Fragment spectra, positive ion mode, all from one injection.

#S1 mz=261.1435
Top: 98.0968 [C6H12N+ loss of C5H9NO5] | High: 84.0449 [C4H6NO+ loss of C7H15NO4]	86.0969 [C5H12N+ loss of C6H9NO5]	197.1285 [C10H17N2O2+ loss of CH2O2 + H2O]	243.1337 [C11H19N2O4+ loss of H2O] | Mid: 114.0917 [C6H12NO+ loss of C5H9NO4]	132.1019 [C6H14NO2+ loss of C5H7NO3] | Low: 102.0552 [C4H8NO2+ loss of C7H13NO3]	123.0802 [C8H11O+ loss of C3H10N2O4]	160.9883	216.8644
Result: Likely formula C11H20N2O5 ([M+H]+, ion C11H21N2O5+). Likely class: Carboxylic acids and derivatives. tR 5.2 min. Collision energy 40.
Possible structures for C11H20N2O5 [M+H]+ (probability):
  CC(=O)NCCCCNC(CCC(=O)O)C(=O)O (0.06)
  Glu-Leu, CC(C)CC(NC(=O)C(N)CCC(=O)O)C(=O)O (0.04)
  none of these (0.90)

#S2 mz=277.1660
Top: 147.0438 [C9H7O2+ coumaroyl acylium]	277.1656 [C14H21N4O2+ (precursor)] | Mid: 114.1028 [C5H12N3+ (*CCCCN=C(N)N)] | Low: 119.0493 [C8H7O+ (*C=Cc1ccc(O)cc1)]	148.0472	217.1336 [C13H17N2O+ loss of CH4N2O]	218.1173 [C13H16NO2+ (*CCCCNC(=O)C=Cc1ccc(O)cc1)]	260.1395 [C14H18N3O2+ loss of NH3]
Result: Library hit: Coumaroyl agmatine; C14H20N4O2; [M+H]+; C(=CC(=O)NCCCCN=C(N)N)c1ccc(O)cc1. Stereochemistry is not determined. tR 5.2 min. Collision energy 40.

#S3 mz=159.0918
Top: 159.0908 [C10H11N2+ (precursor)] | High: 132.0805 [C9H10N+ loss of HCN] | Mid: 130.0651 [C9H8N+ loss of CH3N]	142.0650 [C10H8N+ loss of NH3] | Low: 115.0544 [C9H7+ loss of CH4N2]	117.0574	118.0654 [C8H8N+ loss of C2H3N]	133.0843
Result: Ion formula C10H11N2+; adduct and structure open. tR 5.2 min. Collision energy 40.

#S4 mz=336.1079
Top: 207.0651 [C11H11O4+ loss of C5H7NO3] | High: 175.0389 [C10H7O3+ loss of C6H11NO4] | Mid: 114.1028	119.0493 [C8H7O+]	147.0440 [C9H7O2+ loss of C7H11NO5]	290.1021 [C15H16NO5+ loss of CH2O2] | Low: 70.0658 [C4H8N+]	72.0814 [C4H10N+]	91.0547 [C7H7+]	131.1292	203.0529	214.0866 [C13H12NO2+ loss of C3H6O5]	260.0915 [C14H14NO4+ loss of C2H4O3]	320.1608	336.1069 [C16H18NO7+ (precursor)]
Result: Ion formula C16H18NO7+; adduct and structure open. tR 5.2 min. Collision energy 40.

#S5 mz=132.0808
Top: 132.0809 [C9H10N+ (precursor)] | Mid: 56.9430	117.0574 [C8H7N+•] | Low: 74.9535
Result: Ion formula C9H10N+; adduct and structure open. tR 5.2 min. Collision energy 40.

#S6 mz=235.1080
Top: 218.0813 [C12H12NO3+ loss of NH3]	235.1079 [C12H15N2O3+ (precursor)] | High: 72.0814 [C4H10N+ loss of C8H5NO3]	86.0970	147.0441 [C9H7O2+ loss of C3H8N2O]	203.0817 [C11H11N2O2+ loss of CH4O] | Mid: 130.0652 [C9H8N+ loss of C3H7NO3]	146.0602 [C9H8NO+ loss of C3H7NO2]	157.0761 [C10H9N2+ loss of C2H6O3]	158.0601 [C10H8NO+ loss of C2H7NO2]	159.0679 [C10H9NO+•]	160.0759 [C10H10NO+ loss of C2H5NO2]	174.0916 [C11H12NO+ loss of CH3NO2]	176.0708 [C10H10NO2+ loss of C2H5NO]	214.9765	218.1538 | Low: 148.0755 [C9H10NO+ loss of C3H5NO2]	185.0470
Result: Likely formula C12H14N2O3 ([M+H]+, ion C12H15N2O3+). tR 5.2 min. Collision energy 40.

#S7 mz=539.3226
Top: 539.3222 [C30H43N4O5+ (precursor)] | High: 112.1123 [C7H14N+]	147.0440 [C9H7O2+]	191.0703 [C11H11O3+] | Mid: 119.0493 [C8H7O+]	129.1386 [C7H17N2+]	163.0753 [C10H11O2+]	248.1280 [C14H18NO3+] | Low: 84.0813 [C5H10N+]	98.0968 [C6H12N+]	151.0753 [C9H11O2+]	155.1178 [C8H15N2O+]	204.1021 [C12H14NO2+]	247.1441 [C14H19N2O2+]	275.1748	319.2017 [C18H27N2O3+]	360.2277 [C20H30N3O3+ loss of C10H13NO2]	375.2355
Result: Likely formula C30H42N4O5 ([M+H]+, ion C30H43N4O5+). tR 5.2 min. Collision energy 40.
Possible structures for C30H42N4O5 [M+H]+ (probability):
  COc1ccc(C=CC(=O)N2CCCCNCCCNC(c3ccc(O)cc3)CC(=O)NCCC2)cc1OC (in silico) (0.13)
  none of these (0.87)

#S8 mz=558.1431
Top: 347.0950 [C12H20NaO10+] | High: 365.1056 [C12H22NaO11+ loss of C9H7NO4]	393.1003 [C13H22NaO12+ loss of C8H7NO3] | Mid: 213.9492	558.1351 | Low: 188.0710 [C11H10NO2+]	205.0977	213.9754	259.0772 [C18H11O2+]	300.9543
Result: Likely formula C21H29NO15 ([M+Na]+, ion C21H29NNaO15+). tR 5.2 min. Collision energy 40.
Possible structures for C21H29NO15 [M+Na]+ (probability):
  COc1ccc2c(c1)OC(OC1OC(COC3OC(CO)C(O)C(O)C3O)C(O)C(O)C1O)C(=O)N2O (in silico) (0.07)
  COc1ccc2c(c1)OC(OC1OC(CO)C(OC3OC(CO)C(O)C(O)C3O)C(O)C1O)C(=O)N2O (in silico) (0.05)
  none of these (0.88)

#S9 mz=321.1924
Top: 177.0546 [C10H9O3+ loss of C6H16N4]	321.1916 [C16H25N4O3+ (precursor)] | High: 145.0284 [C9H5O2+ loss of C7H20N4O] | Mid: 128.1183 [C6H14N3+ loss of C10H11NO3] | Low: 60.0563	72.0813	117.0338 [C8H5O+]	129.1021 [C6H13N2O+ loss of C10H12N2O2]	178.0583	247.1433	248.1277	303.1422	304.1679
Result: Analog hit: Feruloyl agmatine | COc1cc(C=CC(=O)NCCCCN=C(N)N)ccc1O | [M+H]+ | delta +14.0157 | +CH2. Formula C16H24N4O3, [M+H]+. Treat the relationship as a lead only. tR 5.3 min. Collision energy 40.

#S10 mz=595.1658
Top: 295.0604 [C17H11O5+]	325.0706 [C18H13O6+]	457.1131 [C23H21O10+ loss of C4H10O5] | High: 121.0289 [C7H5O2+]	167.0708	181.0501	216.2636	307.0600 [C18H11O5+]	337.0714 [C19H13O6+]	349.0695	379.0806	391.0839	409.0915	427.1009	481.1151 [C25H21O10+ loss of C2H10O5]	511.1229 [C26H23O11+ loss of CH8O4]	541.1358 [C27H25O12+ loss of 3 H2O]	559.1483 [C27H27O13+ loss of 2 H2O]
Result: [M+H]+ of C27H30O15. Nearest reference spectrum Vicenin 2, c1(C2OC(CO)C(O)C(O)C2O)c(O)c(C2OC(CO)C(O)C(O)C2O)c(O)c2c(=O)cc(-c3ccc(O)cc3)oc12; the fit is partial, so an isomer is as likely. Ambiguous: 5,7-dihydroxy-3-(4-hydroxyphenyl)-6,8-bis[3,4,5-trihydroxy-6-(hydroxymethyl)oxan-2-yl]chromen-4-one (O=c1c(-c2ccc(O)cc2)coc2c(C3OC(CO)C(O)C(O)C3O)c(O)c(C3OC(CO)C(O)C(O)C3O)c(O)c12) fits too. tR 5.3 min. Collision energy 40.

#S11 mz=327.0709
Top: 151.0388 [C8H7O3+ loss of C6H8O6] | Low: 152.0422	327.0708 [C14H15O9+ (precursor)]
Result: Best formula C14H14O9 as [M+H]+; not identified further. tR 5.3 min. Collision energy 40.

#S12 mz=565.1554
Top: 295.0603 [C17H11O5+]	325.0709 [C18H13O6+]	379.0813	427.1031 [C22H19O9+ loss of C4H10O5]	511.1236 [C26H23O11+ loss of 3 H2O] | High: 121.0286 [C7H5O2+]	307.0602 [C18H11O5+]	321.0757 [C19H13O5+]	337.0708 [C19H13O6+]	349.0707	361.0697	391.0812	409.0918	469.1138 [C24H21O10+ loss of C2H8O4]	481.1136 [C25H21O10+ loss of CH8O4]	499.1237 [C25H23O11+ loss of CH6O3]	529.1337 [C26H25O12+ loss of 2 H2O]	547.1447 [C26H27O13+ loss of H2O]
Result: [M+H]+, C26H28O14, c1(-c2ccc(O)cc2)cc(=O)c2c(O)c(C3OCC(O)C(O)C3O)c(O)c(C3OC(CO)C(O)C(O)C3O)c2o1, Isoschaftoside [level 2] Alternative with the same formula: Schaftoside (O=c1cc(-c2ccc(O)cc2)oc2c(C3OCC(O)C(O)C3O)c(O)c(C3OC(CO)C(O)C(O)C3O)c(O)c12). tR 5.3 min. Collision energy 40.

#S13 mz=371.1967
Top: 371.1969 [C21H27N2O4+ (precursor)] | High: 162.0549 [C9H8NO2+] | Mid: 60.0815 [C3H10N+]	103.0545 [C8H7+]	136.0757 [C8H10NO+] | Low: 58.0659 [C3H8N+]	91.0546 [C7H7+]	105.0702 [C8H9+]	107.0493 [C7H7O+]	119.0493 [C8H7O+]	123.0442 [C7H7O2+]	131.0491 [C9H7O+]	144.0445 [C9H6NO+]	147.0439 [C9H7O2+]	165.0547 [C9H9O3+]	182.0816 [C9H12NO3+ loss of C12H15NO]	208.0605 [C10H10NO4+ loss of C11H17N]	214.1024
Result: Ion formula C21H27N2O4+; adduct and structure open. tR 5.3 min. Collision energy 40.

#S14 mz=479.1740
Top: 479.1727 [C18H32NaO13+ (precursor)] | Mid: 347.0949 [C12H20NaO10+ loss of C6H12O3]	365.1056 [C12H22NaO11+ loss of C6H10O2] | Low: 85.0287 [C4H5O2+]	203.0530 [C6H12NaO6+]	215.0779	245.0648 [C8H14NaO7+]	275.0740 [C9H16NaO8+]	299.1090	305.0845 [C10H18NaO9+ loss of C8H14O4]	317.1193	366.1079
Result: Likely formula C18H32O13 ([M+Na]+, ion C18H32NaO13+). tR 5.3 min. Collision energy 40.
Possible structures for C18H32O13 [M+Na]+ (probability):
  CC(C)CC(OC1OC(COC2OC(CO)C(O)C(O)C2O)C(O)C(O)C1O)C(=O)O (in silico) (0.09)
  CC1OC(OC2C(O)C(CO)OC(O)C2OC2OC(CO)C(O)C(O)C2O)CCC1O (0.04)
  none of these (0.87)

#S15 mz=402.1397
Top: 124.0395 [C6H6NO2+]	268.0818 [C12H14NO6+ loss of C5H10O4] | High: 106.0291 [C6H4NO+]	250.0712 [C12H12NO5+ loss of C5H12O5] | Mid: 81.0341 [C5H5O+]	109.0288 [C6H5O2+]	181.0495 [C9H9O4+]	402.1352 | Low: 69.0342 [C4H5O+]	78.0345 [C5H4N+]	85.0289 [C4H5O2+]	97.0290 [C5H5O2+]	127.0393 [C6H7O3+]	167.0697 [C9H11O3+]	216.8289	216.8557	221.0808 [C12H13O4+ loss of C5H11NO6]	269.0847
Result: Ion formula probably C17H24NO10+. tR 5.3 min. Collision energy 40.

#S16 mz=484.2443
Top: 484.2449 [C26H34N3O6+ (precursor)] | High: 145.0285 [C9H5O2+]	163.0392 [C9H7O3+]	177.0549 [C10H9O3+]	234.1126 [C13H16NO3+] | Mid: 117.0340 [C8H5O+]	215.8477	220.0971 [C12H14NO3+] | Low: 70.0658 [C4H8N+]	72.0812 [C4H10N+]	84.0812 [C5H10N+]	112.1122 [C7H14N+]	149.0596 [C9H9O2+]	291.1700 [C16H23N2O3+ loss of C10H11NO3]	308.1960	322.2125 [C17H28N3O3+ loss of C9H6O3]	337.0700	467.2133
Result: Ion formula C26H34N3O6+; adduct and structure open. tR 5.3 min. Collision energy 40.

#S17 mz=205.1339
Top: 146.0599 [C9H8NO+ (*Cc1c[nH]c2cccc(O)c12)]	188.0706 | Mid: 118.0653 [C8H8N+ loss of C4H9NO]	144.0808 [C10H10N+ loss of C2H7NO]	205.1340 [C12H17N2O+ (precursor)] | Low: 58.0659 [C3H8N+ dimethyliminium]	132.0809 [C9H10N+ loss of C3H7NO]	159.0919 [C10H11N2+ loss of C2H6O]	170.0602
Result: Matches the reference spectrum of Psilocin. Formula C12H16N2O, ion [M+H]+, structure CN(C)CCc1c[nH]c2cccc(O)c12. No standard was run, so an isomer is possible. Class: Organoheterocyclic compounds > Indoles and derivatives. tR 5.3 min. Collision energy 40.

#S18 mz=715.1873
Top: 151.0390 [C8H7O3+] | Mid: 313.0932 [C14H17O8+] | Low: 124.0392	300.9368	300.9790	307.0605 [C18H11O5+]	325.0701 [C18H13O6+]	379.0811 [C21H15O7+]	391.0833 [C22H15O7+]	553.1258	559.1232	649.1542 [C33H29O14+ loss of CH6O3]	679.1646 [C34H31O15+ loss of 2 H2O]
Result: Likely formula C34H34O17 ([M+H]+, ion C34H35O17+). tR 5.3 min. Collision energy 40.
Possible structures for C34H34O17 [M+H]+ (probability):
  COc1cc(C(=O)OC2C(c3c(O)c(C4OCC(O)C(O)C4O)c(O)c4c(=O)cc(-c5ccc(O)cc5)oc34)OC(CO)C(O)C2O)ccc1O (in silico) (0.07)
  COc1cc(C(=O)OC2C(c3c(O)c(C4OC(CO)C(O)C(O)C4O)c(O)c4c(=O)cc(-c5ccc(O)cc5)oc34)OCC(O)C2O)ccc1O (in silico) (0.03)
  none of these (0.90)

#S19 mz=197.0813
Top: 151.0388 [C8H7O3+ loss of C2H6O] | Mid: 73.0291 [C3H5O2+ loss of C7H8O2]	125.0599 [C7H9O2+ loss of C3H4O2]	179.0704 [C10H11O3+ loss of H2O]	197.0816 [C10H13O4+ (precursor)] | Low: 107.0859 [C8H11+ loss of C2H2O4]	133.1013	151.0750 [C9H11O2+ loss of CH2O2]	179.1066	183.0504
Result: Ion formula C10H13O4+; adduct and structure open. Likely class: Organooxygen compounds. tR 5.3 min. Collision energy 40.

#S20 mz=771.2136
Top: 207.0653 [C11H11O4+] | High: 119.0495 [C8H7O+]	147.0441 [C9H7O2+]	175.0391 [C10H7O3+] | Mid: 91.0547 [C7H7+]	369.1183 [C17H21O9+] | Low: 283.0605 [C16H11O5+]	295.0605 [C17H11O5+]	300.9441	307.0612 [C18H11O5+]	313.0715 [C17H13O6+]	321.0775 [C19H13O5+]	337.0716 [C19H13O6+]	349.0711 [C20H13O6+]	367.0818 [C20H15O7+]	379.0814 [C21H15O7+]	651.1714 [C33H31O14+ loss of C4H8O4]	705.1806 [C36H33O15+ loss of CH6O3]
Result: Ion formula C37H39O18+; adduct and structure open. Likely class: Flavonoids. tR 5.3 min. Collision energy 40.

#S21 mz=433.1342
Top: 185.0811 [C9H13O4+] | High: 153.0548 [C8H9O3+] | Mid: 85.0290 [C4H5O2+]	125.0599 [C7H9O2+]	127.0393 [C6H7O3+]	154.0625 [C8H10O3+•]	214.8887 | Low: 69.0342 [C4H5O+]	81.0342 [C5H5O+]	97.0288 [C5H5O2+]	109.0286 [C6H5O2+]	145.0496 [C6H9O4+]	170.0574	181.0499 [C9H9O4+]	186.0840	209.0811 [C11H13O4+]	349.0698	403.1396
Result: Likely formula C18H24O12 ([M+H]+, ion C18H25O12+). tR 5.3 min. Collision energy 40.

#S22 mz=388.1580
Top: 388.1583 [C15H27NNaO9+ (precursor)] | Mid: 120.0446 [C7H6NO+]	289.0892 [C10H18NaO8+ loss of C5H9NO] | Low: 70.0656 [C4H8N+]	89.0603 [C4H9O2+]	127.0373 [C4H8NaO3+]	133.0859 [C6H13O3+]	141.0184 [C6H5O4+]	151.0390 [C8H7O3+]	162.0551 [C9H8NO2+]	177.1130 [C8H17O4+]	194.0817 [C10H12NO3+ loss of C5H15NaO6]	212.0924 [C10H14NO4+ loss of C5H13NaO5]	217.8297	217.8563	226.1048 [C9H17NNaO4+ loss of C6H10O5]	290.0925	371.2284
Result: Ion formula C15H27NNaO9+; adduct and structure open. Another ion of the same compound would help confirm this. tR 5.4 min. Collision energy 40.

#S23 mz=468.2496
Top: 147.0441 [C9H7O2+]	468.2499 [C26H34N3O5+ (precursor)] | High: 145.0285 [C9H5O2+]	177.0548 [C10H9O3+]	204.1021 [C12H14NO2+] | Mid: 119.0494 [C8H7O+] | Low: 72.0815 [C4H10N+]	112.1121 [C7H14N+]	117.0338 [C8H5O+]	149.0600 [C9H9O2+]	234.1130 [C13H16NO3+]	248.1282 [C14H18NO3+]	275.1762 [C16H23N2O2+ loss of C10H11NO3]	292.2027 [C16H26N3O2+ loss of C10H8O3]	300.9691	322.2134 [C17H28N3O3+ loss of C9H6O2]	451.2221 [C26H31N2O5+ loss of NH3]
Result: Ion formula C26H34N3O5+; adduct and structure open. tR 5.4 min. Collision energy 40.

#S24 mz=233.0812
Top: 233.0808 [C13H13O4+ (precursor)] | High: 129.0700 [C10H9+ loss of C3H4O4]	174.0676 [C11H10O2+•]	187.0755 [C12H11O2+ loss of CH2O2]	189.0911 [C12H13O2+ loss of CO2] | Mid: 155.0490 [C11H7O+ loss of C2H6O3]	157.0649 [C11H9O+ loss of C2H4O3]	172.0520 [C11H8O2+•]	175.0752 [C11H11O2+ loss of C2H2O2]	215.0702 [C13H11O3+ loss of H2O] | Low: 128.0622 [C10H8+•]	131.0855 [C10H11+ loss of C3H2O4]	144.0570 [C10H8O+•]	145.0650 [C10H9O+ loss of C3H4O3]	158.0727 [C11H10O+•]	173.0598 [C11H9O2+ loss of C2H4O2]	201.0549 [C12H9O3+ loss of CH4O]	205.0500 [C11H9O4+ loss of C2H4]
Result: Ion formula C13H13O4+; adduct and structure open. tR 5.4 min. Collision energy 40.

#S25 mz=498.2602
Top: 177.0547 [C10H9O3+]	498.2599 [C27H36N3O6+ (precursor)] | High: 145.0284 [C9H5O2+]	234.1127 [C13H16NO3+] | Mid: 117.0338	322.2129 [C17H28N3O3+ loss of C10H8O3] | Low: 72.0815	149.0605	214.8279	248.1279	349.0708	481.1122	481.2320
Result: C27H35N3O6, [M+H]+: Di-feruloyl-spermidine or an isomer (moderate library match). COc1cc(C=CC(=O)NCCCCNCCCNC(=O)C=Cc2ccc(O)c(OC)c2)ccc1O. Compound class: Phenols. tR 5.4 min. Collision energy 40.

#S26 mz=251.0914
Top: 233.0809 [C13H13O4+ loss of H2O]	251.0906 [C13H15O5+ (precursor)] | High: 174.0675 [C11H10O2+•] | Mid: 129.0698 [C10H9+ loss of C3H6O5]	175.0755 [C11H11O2+ loss of C2H4O3]	187.0755 [C12H11O2+ loss of CH2O2 + H2O]	189.0912 [C12H13O2+ loss of CH2O3]	205.0500 [C11H9O4+ loss of C2H6O]	215.0701 [C13H11O3+ loss of 2 H2O] | Low: 145.0650 [C10H9O+ loss of C3H6O4]	155.0490 [C11H7O+ loss of C2H8O4]	157.0646 [C11H9O+ loss of C2H6O4]	172.0521	173.0602 [C11H9O2+ loss of C2H6O3]	177.0547 [C10H9O3+ loss of C3H6O2]	191.0699 [C11H11O3+ loss of C2H4O2]	219.0639	223.0965 [C12H15O4+ loss of CO]
Result: Likely formula C13H14O5 ([M+H]+, ion C13H15O5+). tR 5.4 min. Collision energy 40.
Possible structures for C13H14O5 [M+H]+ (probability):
  Citrinin, CC1=C2C(=COC(C)C2C)C(=O)C(C(=O)O)=C1O (0.35)
  none of these (0.65)

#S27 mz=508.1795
Top: 508.1792 [C22H31NNaO11+ (precursor)] | Low: 69.0341 [C4H5O+]	70.0658 [C4H8N+]	85.0287 [C4H5O2+]	124.0392 [C6H6NO2+]	144.0807 [C10H10N+]	213.7706	215.2580	300.9833	305.0860 [C10H18NaO9+]	346.1257 [C16H21NNaO6+ loss of C6H10O5]	347.0929	347.1292	365.1042 [C21H17O6+ loss of CH14NNaO5]	491.1602
Result: Likely formula C22H31NO11 ([M+Na]+, ion C22H31NNaO11+). Likely class: Indoles and derivatives. tR 5.4 min. Collision energy 40.
Possible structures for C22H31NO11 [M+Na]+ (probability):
  OCC1OC(OCC2OC(OCCc3c[nH]c4ccccc34)C(O)C(O)C2O)C(O)C(O)C1O (in silico) (0.15)
  OCC1OC(OC2C(CO)OC(OCCc3c[nH]c4ccccc34)C(O)C2O)C(O)C(O)C1O (in silico) (0.03)
  none of these (0.82)

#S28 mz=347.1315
Top: 347.1310 [C13H24NaO9+ (precursor)] | High: 301.1257 [C12H22NaO7+ loss of CH2O2] | Low: 185.0422 [C6H10NaO5+ loss of C7H14O4]	185.0785 [C7H14NaO4+ loss of C6H10O5]	203.0527 [C6H12NaO6+ loss of C7H12O3]	285.1307 [C12H22NaO6+ loss of CH2O3]	302.1293
Result: Likely formula C13H24O9 ([M+Na]+, ion C13H24NaO9+). tR 5.4 min. Collision energy 40.
Possible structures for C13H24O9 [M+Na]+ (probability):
  O=C(O)C(O)CCCCCOC1OC(CO)C(O)C(O)C1O (in silico) (0.11)
  none of these (0.89)

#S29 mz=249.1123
Top: 249.1123 [C14H17O4+ (precursor)] | Mid: 159.0806 [C11H11O+ loss of C3H6O3]	187.0755 [C12H11O2+ loss of C2H6O2] | Low: 128.0622 [C10H8+•]	129.0700 [C10H9+ loss of C4H8O4]	131.0856 [C10H11+ loss of C4H6O4]	141.0699 [C11H9+ loss of C3H8O4]	144.0568 [C10H8O+•]	145.0647 [C10H9O+ loss of C4H8O3]	157.0648 [C11H9O+ loss of C3H8O3]	161.0962 [C11H13O+ loss of C3H4O3]	170.0730 [C12H10O+•]	171.0802 [C12H11O+ loss of C2H6O3]	189.0910 [C12H13O2+ loss of C2H4O2]	203.0706 [C12H11O3+ loss of C2H6O]	204.0783 [C12H12O3+•]	231.1017 [C14H15O3+ loss of H2O]	232.1700
Result: Ion formula C14H17O4+; adduct and structure open. tR 5.4 min. Collision energy 40.

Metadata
Source: Triticum aestivum
MS platform: Thermo Q Exactive HF-X Orbitrap
Material: grain
Strain: Zhengmai 7698
Extract: 80% methanol
Method: positive polarity, C18
Run details: chromatography: Reversed phase; Thermo Hypersil GOLD C18 (100 x 2.1mm, 1.9um); cultivar: ZM7698
Title: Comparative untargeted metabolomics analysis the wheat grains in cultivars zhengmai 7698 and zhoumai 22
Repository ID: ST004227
